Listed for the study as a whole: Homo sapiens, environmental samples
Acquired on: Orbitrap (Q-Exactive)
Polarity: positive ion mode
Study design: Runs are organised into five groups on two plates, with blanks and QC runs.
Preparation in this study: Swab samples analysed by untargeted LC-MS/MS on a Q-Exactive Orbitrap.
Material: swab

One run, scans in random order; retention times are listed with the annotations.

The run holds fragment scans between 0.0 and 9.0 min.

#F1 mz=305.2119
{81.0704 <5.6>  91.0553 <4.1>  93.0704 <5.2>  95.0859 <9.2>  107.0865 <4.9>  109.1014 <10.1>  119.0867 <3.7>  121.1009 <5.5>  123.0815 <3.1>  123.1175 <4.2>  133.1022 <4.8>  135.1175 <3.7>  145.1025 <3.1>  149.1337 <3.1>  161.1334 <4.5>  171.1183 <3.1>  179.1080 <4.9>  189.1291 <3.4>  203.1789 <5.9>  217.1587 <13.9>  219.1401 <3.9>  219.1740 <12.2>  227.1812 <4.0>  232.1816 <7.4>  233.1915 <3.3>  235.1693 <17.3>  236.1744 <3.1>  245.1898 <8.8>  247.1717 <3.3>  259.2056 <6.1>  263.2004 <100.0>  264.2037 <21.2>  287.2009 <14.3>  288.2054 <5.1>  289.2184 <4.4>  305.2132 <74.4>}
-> Composition C19H29O3+; not identified further. Eluted at 5.3 min.
Assigned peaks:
m/z 305.2132 C19H29O3+ precursor
m/z 287.2009 C19H27O2+
m/z 263.2004 C17H27O2+
m/z 259.2056 C18H27O+
m/z 245.1898 C17H25O+
m/z 235.1693 C15H23O2+
m/z 219.1740 C15H23O+
m/z 217.1587 C15H21O+
m/z 179.1080 C11H15O2+
m/z 161.1334 C12H17+
m/z 133.1022 C10H13+
m/z 121.1009 C9H13+
m/z 109.1014 C8H13+
m/z 107.0865 C8H11+
m/z 95.0859 C7H11+
m/z 93.0704 C7H9+
m/z 91.0553 C7H7+
m/z 81.0704 C6H9+

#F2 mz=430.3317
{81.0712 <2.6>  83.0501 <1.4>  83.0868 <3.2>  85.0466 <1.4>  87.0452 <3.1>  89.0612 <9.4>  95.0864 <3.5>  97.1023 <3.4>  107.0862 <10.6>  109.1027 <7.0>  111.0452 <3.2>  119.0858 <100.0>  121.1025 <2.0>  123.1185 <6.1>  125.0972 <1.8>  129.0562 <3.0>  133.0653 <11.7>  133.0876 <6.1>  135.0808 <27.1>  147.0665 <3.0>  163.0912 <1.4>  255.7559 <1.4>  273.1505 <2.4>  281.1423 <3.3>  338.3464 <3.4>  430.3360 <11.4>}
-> Composition C27H44NO3+; not identified further. Eluted at 5.7 min.
Assigned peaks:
m/z 430.3360 C27H44NO3+ precursor
m/z 135.0808 C9H11O+
m/z 133.0653 C9H9O+
m/z 119.0858 C9H11+
m/z 107.0862 C8H11+

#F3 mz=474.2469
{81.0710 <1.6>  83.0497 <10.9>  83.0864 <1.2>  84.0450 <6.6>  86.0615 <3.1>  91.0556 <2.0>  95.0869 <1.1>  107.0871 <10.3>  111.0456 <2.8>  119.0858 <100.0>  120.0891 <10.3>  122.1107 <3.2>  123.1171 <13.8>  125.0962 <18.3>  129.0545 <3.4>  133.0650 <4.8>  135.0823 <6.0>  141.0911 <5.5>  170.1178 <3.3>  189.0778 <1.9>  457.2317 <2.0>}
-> Formula C25H33N5O3 ([M+Na]+), rings plus double bonds: 12. No structure assigned. Eluted at 5.2 min.
Assigned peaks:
m/z 141.0911 C8H13O2+
m/z 133.0650 C9H9O+
m/z 125.0962 C8H13O+
m/z 119.0858 C9H11+
m/z 84.0450 C4H6NO+
m/z 83.0497 C5H7O+

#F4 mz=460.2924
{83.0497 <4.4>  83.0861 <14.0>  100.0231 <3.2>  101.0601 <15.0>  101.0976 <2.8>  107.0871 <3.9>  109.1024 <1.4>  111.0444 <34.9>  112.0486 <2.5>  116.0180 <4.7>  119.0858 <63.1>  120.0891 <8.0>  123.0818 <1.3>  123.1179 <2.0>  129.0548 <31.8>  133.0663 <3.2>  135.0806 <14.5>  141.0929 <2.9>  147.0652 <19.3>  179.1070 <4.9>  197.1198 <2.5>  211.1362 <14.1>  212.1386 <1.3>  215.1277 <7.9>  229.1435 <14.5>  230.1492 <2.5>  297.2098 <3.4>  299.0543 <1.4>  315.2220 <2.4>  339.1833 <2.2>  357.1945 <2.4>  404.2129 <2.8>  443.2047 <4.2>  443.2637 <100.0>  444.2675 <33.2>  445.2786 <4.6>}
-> Likely formula C23H38O8 ([M+NH4]+, ion C23H42NO8+). Eluted at 5.3 min.
Assigned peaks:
m/z 443.2637 C23H39O8+
m/z 229.1435 C12H21O4+
m/z 215.1277 C11H19O4+
m/z 211.1362 C15H17N+•
m/z 179.1070 C11H15O2+
m/z 147.0652 C6H11O4+
m/z 135.0806 C9H11O+
m/z 129.0548 C6H9O3+
m/z 119.0858 C9H11+
m/z 111.0444 C6H7O2+
m/z 101.0601 C5H9O2+
m/z 83.0861 C6H11+
m/z 83.0497 C5H7O+
Chance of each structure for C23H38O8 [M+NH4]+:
CC1(C)COC(=O)CCCCC(=O)OCCCCCCOC(=O)CCCCC(=O)OC1, p=17%
CC1(C)CCOC(=O)CCCCC(=O)OCC(C)(C)COC(=O)CCCCC(=O)OC1 (in silico), p=10%
none of these, p=73%

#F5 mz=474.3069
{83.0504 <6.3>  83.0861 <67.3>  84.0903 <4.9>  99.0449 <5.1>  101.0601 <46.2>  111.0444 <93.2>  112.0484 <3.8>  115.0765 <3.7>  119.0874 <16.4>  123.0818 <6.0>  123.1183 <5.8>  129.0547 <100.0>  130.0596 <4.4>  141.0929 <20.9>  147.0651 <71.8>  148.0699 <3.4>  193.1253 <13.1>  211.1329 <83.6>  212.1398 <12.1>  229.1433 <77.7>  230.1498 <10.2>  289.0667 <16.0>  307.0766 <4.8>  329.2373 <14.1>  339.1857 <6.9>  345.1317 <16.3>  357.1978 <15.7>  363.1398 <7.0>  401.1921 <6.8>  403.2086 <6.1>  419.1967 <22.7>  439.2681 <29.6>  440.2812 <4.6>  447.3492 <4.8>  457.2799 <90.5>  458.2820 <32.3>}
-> Composition C24H44NO8+; not identified further. Eluted at 5.4 min.
Assigned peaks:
m/z 457.2799 C24H41O8+
m/z 329.2373 C21H31NO2+•
m/z 229.1433 C12H21O4+
m/z 211.1329 C12H19O3+
m/z 147.0651 C6H11O4+
m/z 129.0547 C6H9O3+
m/z 123.0818 C8H11O+
m/z 111.0444 C6H7O2+
m/z 101.0601 C5H9O2+
m/z 99.0449 C5H7O2+
m/z 83.0861 C6H11+
m/z 83.0504 C5H7O+

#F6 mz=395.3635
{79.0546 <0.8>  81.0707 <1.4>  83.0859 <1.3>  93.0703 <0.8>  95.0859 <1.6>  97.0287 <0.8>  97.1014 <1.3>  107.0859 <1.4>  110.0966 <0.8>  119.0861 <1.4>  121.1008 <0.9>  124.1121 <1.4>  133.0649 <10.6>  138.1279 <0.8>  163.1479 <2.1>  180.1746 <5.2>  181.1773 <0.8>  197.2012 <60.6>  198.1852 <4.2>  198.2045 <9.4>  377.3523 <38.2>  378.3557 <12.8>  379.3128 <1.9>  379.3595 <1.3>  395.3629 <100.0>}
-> Composition C24H47N2O2+; not identified further. Eluted at 5.0 min.
Assigned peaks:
m/z 395.3629 C24H47N2O2+ precursor
m/z 377.3523 C24H45N2O+
m/z 198.1852 C12H24NO+
m/z 197.2012 C12H25N2+
m/z 180.1746 C12H22N+
m/z 133.0649 C9H9O+

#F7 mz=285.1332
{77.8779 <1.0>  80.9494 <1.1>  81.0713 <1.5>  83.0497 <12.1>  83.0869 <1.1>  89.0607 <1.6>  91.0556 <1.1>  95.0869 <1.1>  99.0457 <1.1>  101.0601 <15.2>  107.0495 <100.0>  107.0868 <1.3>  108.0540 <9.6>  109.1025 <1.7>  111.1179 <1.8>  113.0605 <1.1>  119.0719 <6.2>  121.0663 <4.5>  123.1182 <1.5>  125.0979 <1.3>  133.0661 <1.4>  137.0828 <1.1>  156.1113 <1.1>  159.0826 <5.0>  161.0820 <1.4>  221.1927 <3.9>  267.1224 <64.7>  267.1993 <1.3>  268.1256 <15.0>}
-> Likely formula C14H20O6 ([M+H]+, ion C14H21O6+). Likely class: Fatty Acyls. Eluted at 4.7 min.
Assigned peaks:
m/z 267.1224 C14H19O5+
m/z 107.0495 C7H7O+
m/z 101.0601 C5H9O2+
m/z 83.0497 C5H7O+
Chance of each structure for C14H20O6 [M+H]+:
O=C(CCc1ccc(O)cc1)OCC(CO)(CO)CO (in silico), p=18%
none of these, p=82%

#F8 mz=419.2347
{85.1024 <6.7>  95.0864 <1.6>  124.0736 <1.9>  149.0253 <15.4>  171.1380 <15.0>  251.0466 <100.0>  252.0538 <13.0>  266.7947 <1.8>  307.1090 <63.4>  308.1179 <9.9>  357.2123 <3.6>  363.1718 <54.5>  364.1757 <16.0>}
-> Likely formula C24H35O4P ([M+H]+, ion C24H36O4P+). Likely class: Organic phosphoric acids and derivatives. Eluted at 6.5 min.
Assigned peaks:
m/z 363.1718 C20H28O4P+
m/z 307.1090 C16H20O4P+
m/z 251.0466 C12H12O4P+
m/z 85.1024 C6H13+
Chance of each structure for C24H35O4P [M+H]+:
CC(C)(C)c1ccc(OP(=O)(O)Oc2ccccc2C(C)(C)C)c(C(C)(C)C)c1, p=22%
CC(C)(C)c1ccc(OP(=O)(O)Oc2ccc(C(C)(C)C)cc2C(C)(C)C)cc1 (in silico), p=5%
none of these, p=73%
